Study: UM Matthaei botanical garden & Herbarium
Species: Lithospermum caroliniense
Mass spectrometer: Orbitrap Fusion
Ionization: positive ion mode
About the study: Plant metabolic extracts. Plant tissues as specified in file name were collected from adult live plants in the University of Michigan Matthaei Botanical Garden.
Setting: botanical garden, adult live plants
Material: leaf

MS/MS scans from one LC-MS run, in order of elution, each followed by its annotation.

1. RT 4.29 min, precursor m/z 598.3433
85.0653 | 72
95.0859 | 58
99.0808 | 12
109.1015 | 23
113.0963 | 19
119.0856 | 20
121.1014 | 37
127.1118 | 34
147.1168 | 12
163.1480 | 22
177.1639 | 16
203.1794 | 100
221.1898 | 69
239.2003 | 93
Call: Likely formula C27H48O13 ([M+NH4]+, ion C27H52NO13+).
Peak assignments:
  239.2003 C15H27O2+
  221.1898 C15H25O+
  203.1794 C15H23+
  177.1639 C13H21+
  163.1480 C12H19+
  147.1168 C11H15+
  127.1118 C8H15O+
  121.1014 C9H13+
  119.0856 C9H11+
  113.0963 C7H13O+
  109.1015 C8H13+
  99.0808 C6H11O+
  95.0859 C7H11+
  85.0653 C5H9O+

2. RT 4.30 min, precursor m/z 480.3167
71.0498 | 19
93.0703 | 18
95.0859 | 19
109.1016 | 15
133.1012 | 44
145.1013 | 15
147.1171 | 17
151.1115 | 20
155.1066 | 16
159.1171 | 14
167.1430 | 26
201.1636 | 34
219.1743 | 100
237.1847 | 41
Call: Likely formula C23H42O9 ([M+NH4]+, ion C23H46NO9+).
Peak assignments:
  237.1847 C15H25O2+
  219.1743 C15H23O+
  201.1636 C15H21+
  167.1430 C11H19O+
  159.1171 C12H15+
  155.1066 C9H15O2+
  151.1115 C10H15O+
  147.1171 C11H15+
  145.1013 C11H13+
  133.1012 C10H13+
  109.1016 C8H13+
  95.0859 C7H11+
  93.0703 C7H9+
  71.0498 C4H7O+

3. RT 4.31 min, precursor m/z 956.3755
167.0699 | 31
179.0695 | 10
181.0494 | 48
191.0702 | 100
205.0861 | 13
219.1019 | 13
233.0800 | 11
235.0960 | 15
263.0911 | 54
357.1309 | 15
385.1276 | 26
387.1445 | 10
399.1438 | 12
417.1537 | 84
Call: Likely formula C44H58O22 ([M+NH4]+, ion C44H62NO22+). Class: Lignan glycosides.
Peak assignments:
  417.1537 C22H25O8+
  399.1438 C22H23O7+
  387.1445 C21H23O7+
  385.1276 C21H21O7+
  263.0911 C14H15O5+
  235.0960 C13H15O4+
  233.0800 C13H13O4+
  219.1019 C13H15O3+
  205.0861 C12H13O3+
  191.0702 C11H11O3+
  181.0494 C9H9O4+
  179.0695 C10H11O3+
  167.0699 C9H11O3+

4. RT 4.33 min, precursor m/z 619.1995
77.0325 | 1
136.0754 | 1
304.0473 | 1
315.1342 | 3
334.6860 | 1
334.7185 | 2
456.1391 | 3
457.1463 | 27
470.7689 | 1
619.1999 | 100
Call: Likely formula C28H36O14 ([M+Na]+, ion C28H36NaO14+).
Peak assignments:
  619.1999 C28H36NaO14+ (precursor)
  457.1463 C22H26NaO9+

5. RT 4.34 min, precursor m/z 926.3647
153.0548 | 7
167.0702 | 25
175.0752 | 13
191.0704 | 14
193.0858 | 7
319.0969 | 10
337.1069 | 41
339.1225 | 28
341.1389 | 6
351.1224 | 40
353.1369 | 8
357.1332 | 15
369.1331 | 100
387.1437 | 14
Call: Likely formula C43H56O21 ([M+NH4]+, ion C43H60NO21+).
Peak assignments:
  387.1437 C21H23O7+
  369.1331 C21H21O6+
  357.1332 C20H21O6+
  351.1224 C21H19O5+
  341.1389 C20H21O5+
  339.1225 C20H19O5+
  337.1069 C20H17O5+
  319.0969 C20H15O4+
  193.0858 C11H13O3+
  191.0704 C11H11O3+
  175.0752 C11H11O2+
  167.0702 C9H11O3+
  153.0548 C8H9O3+

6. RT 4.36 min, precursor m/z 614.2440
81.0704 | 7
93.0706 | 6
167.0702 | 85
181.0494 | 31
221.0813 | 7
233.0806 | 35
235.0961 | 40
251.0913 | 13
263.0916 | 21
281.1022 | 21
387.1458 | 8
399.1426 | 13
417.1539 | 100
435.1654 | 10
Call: Likely formula C28H36O14 ([M+NH4]+, ion C28H40NO14+). Class: Lignan glycosides.
Ranked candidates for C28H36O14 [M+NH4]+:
  COc1cc(C2OCC(C(=O)c3c(OC)cc(OC4OC(CO)C(O)C(O)C4O)cc3OC)C2CO)cc(OC)c1O, p=0.06
  COc1cc(C2OC(C(=O)c3cc(OC)c(OC4OC(CO)C(O)C(O)C4O)c(OC)c3)CC2CO)cc(OC)c1O, p=0.06
  COc1cc(C2OCC3(OC4OC(CO)C(O)C(O)C4O)C(c4cc(OC)c(O)c(OC)c4)OCC23)cc(OC)c1O, p=0.05
  not listed, p=0.83
Peak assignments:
  435.1654 C22H27O9+
  417.1539 C22H25O8+
  281.1022 C14H17O6+
  263.0916 C14H15O5+
  251.0913 C13H15O5+
  235.0961 C13H15O4+
  233.0806 C13H13O4+
  221.0813 C12H13O4+
  181.0494 C9H9O4+
  167.0702 C9H11O3+
  93.0706 C7H9+
  81.0704 C6H9+

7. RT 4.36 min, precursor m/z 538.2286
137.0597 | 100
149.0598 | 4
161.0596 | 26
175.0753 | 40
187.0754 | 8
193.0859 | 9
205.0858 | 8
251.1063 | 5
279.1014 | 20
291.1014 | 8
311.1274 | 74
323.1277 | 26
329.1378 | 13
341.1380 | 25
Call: C26H32O11, [M+NH4]+: Dehydrodiconiferyl alcohol 4-O-beta-D-glucopyranoside or an isomer (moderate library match). COc1cc(C2Oc3c(OC)cc(C=CCO)cc3C2CO)ccc1OC1OC(CO)C(O)C(O)C1O. (Phenylpropanoids and polyketides / 2-arylbenzofuran flavonoids).
Peak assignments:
  341.1380 C20H21O5+
  329.1378 C19H21O5+
  311.1274 C19H19O4+
  291.1014 C19H15O3+
  279.1014 C18H15O3+
  251.1063 C17H15O2+
  205.0858 C12H13O3+
  193.0859 C11H13O3+
  187.0754 C12H11O2+
  175.0753 C11H11O2+
  161.0596 C10H9O2+
  149.0598 C9H9O2+
  137.0597 C8H9O2+

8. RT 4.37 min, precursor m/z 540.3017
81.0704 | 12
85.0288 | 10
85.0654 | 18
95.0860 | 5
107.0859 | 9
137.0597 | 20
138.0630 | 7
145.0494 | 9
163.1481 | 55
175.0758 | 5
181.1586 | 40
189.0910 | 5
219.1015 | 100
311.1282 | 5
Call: Likely formula C24H42O12 ([M+NH4]+, ion C24H46NO12+).
Peak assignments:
  219.1015 C13H15O3+
  189.0910 C12H13O2+
  181.1586 C12H21O+
  175.0758 C11H11O2+
  163.1481 C12H19+
  145.0494 C6H9O4+
  137.0597 C8H9O2+
  107.0859 C8H11+
  95.0860 C7H11+
  85.0654 C5H9O+
  85.0288 C4H5O2+
  81.0704 C6H9+

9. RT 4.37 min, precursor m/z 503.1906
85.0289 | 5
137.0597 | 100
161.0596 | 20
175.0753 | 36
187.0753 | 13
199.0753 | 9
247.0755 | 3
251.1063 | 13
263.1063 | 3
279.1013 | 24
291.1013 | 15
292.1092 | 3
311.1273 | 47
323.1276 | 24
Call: Ion formula C26H31O10+; adduct and structure open.
Peak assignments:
  323.1276 C20H19O4+
  311.1273 C19H19O4+
  291.1013 C19H15O3+
  279.1013 C18H15O3+
  251.1063 C17H15O2+
  199.0753 C13H11O2+
  187.0753 C12H11O2+
  175.0753 C11H11O2+
  161.0596 C10H9O2+
  137.0597 C8H9O2+
  85.0289 C4H5O2+

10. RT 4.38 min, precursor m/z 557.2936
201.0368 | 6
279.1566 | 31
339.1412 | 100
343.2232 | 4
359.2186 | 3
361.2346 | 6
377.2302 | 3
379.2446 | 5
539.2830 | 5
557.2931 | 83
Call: Likely formula C26H46O11 ([M+Na]+, ion C26H46NaO11+).
Peak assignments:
  557.2931 C26H46NaO11+ (precursor)
  539.2830 C26H44NaO10+ (H2O lost)
  379.2446 C20H36NaO5+
  361.2346 C20H34NaO4+
  339.1412 C15H24NaO7+
  279.1566 C14H24NaO4+
  201.0368 C6H10NaO6+

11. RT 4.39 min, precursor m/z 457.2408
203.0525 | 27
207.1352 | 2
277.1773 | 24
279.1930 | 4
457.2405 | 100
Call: Likely formula C21H38O9 ([M+Na]+, ion C21H38NaO9+). Class: Prenol lipids.
Peak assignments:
  457.2405 C21H38NaO9+ (precursor)
  279.1930 C15H28NaO3+
  277.1773 C15H26NaO3+
  207.1352 C11H20NaO2+
  203.0525 C6H12NaO6+

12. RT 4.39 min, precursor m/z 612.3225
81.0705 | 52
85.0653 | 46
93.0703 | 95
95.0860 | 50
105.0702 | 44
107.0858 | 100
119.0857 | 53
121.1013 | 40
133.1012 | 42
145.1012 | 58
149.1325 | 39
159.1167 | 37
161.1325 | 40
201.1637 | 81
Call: Likely formula C27H46O14 ([M+NH4]+, ion C27H50NO14+).
Peak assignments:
  201.1637 C15H21+
  161.1325 C12H17+
  159.1167 C12H15+
  149.1325 C11H17+
  145.1012 C11H13+
  133.1012 C10H13+
  121.1013 C9H13+
  119.0857 C9H11+
  107.0858 C8H11+
  105.0702 C8H9+
  95.0860 C7H11+
  93.0703 C7H9+
  85.0653 C5H9O+
  81.0705 C6H9+
